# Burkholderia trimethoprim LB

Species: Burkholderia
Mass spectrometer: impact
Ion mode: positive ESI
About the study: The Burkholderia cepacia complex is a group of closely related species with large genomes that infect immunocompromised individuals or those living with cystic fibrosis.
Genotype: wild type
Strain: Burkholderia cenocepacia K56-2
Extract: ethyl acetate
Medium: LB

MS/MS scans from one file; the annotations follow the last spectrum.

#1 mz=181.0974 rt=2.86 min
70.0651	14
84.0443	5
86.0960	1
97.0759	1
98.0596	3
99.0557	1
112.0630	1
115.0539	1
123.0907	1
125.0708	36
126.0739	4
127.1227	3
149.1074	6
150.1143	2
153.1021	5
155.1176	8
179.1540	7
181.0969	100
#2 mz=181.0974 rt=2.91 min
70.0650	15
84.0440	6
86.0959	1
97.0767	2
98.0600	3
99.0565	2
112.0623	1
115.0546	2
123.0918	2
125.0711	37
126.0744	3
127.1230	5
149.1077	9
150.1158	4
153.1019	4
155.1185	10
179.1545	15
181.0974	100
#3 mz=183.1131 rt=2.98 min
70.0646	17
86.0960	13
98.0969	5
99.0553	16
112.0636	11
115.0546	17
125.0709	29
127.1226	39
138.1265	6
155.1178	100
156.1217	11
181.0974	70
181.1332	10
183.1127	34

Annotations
1 (181.0974): The ion is C9H13N2O2+. May be an in-source fragment.
Fragment ions: 70.0651 C4H8N+ | 84.0443 C4H6NO+ | 98.0596 C5H8NO+ | 125.0708 C6H9N2O+ | 153.1021 C8H13N2O+ | 181.0969 precursor
2 (181.0974): The ion is C9H13N2O2+.
Fragment ions: 70.0650 C4H8N+ | 84.0440 C4H6NO+ | 97.0767 C5H9N2+ | 98.0600 C5H8NO+ | 123.0918 C7H11N2+ | 125.0711 C6H9N2O+ | 153.1019 C8H13N2O+ | 181.0974 precursor
3 (183.1131): C9H15N2O2+; most likely C9H14N2O2 as [M+H]+. No structure assigned.
Fragment ions: 70.0646 C4H8N+ | 86.0960 C5H12N+ | 98.0969 C6H12N+ | 99.0553 C4H7N2O+ | 125.0709 C6H9N2O+ | 127.1226 C7H15N2+ | 155.1178 C8H15N2O+ | 183.1127 precursor
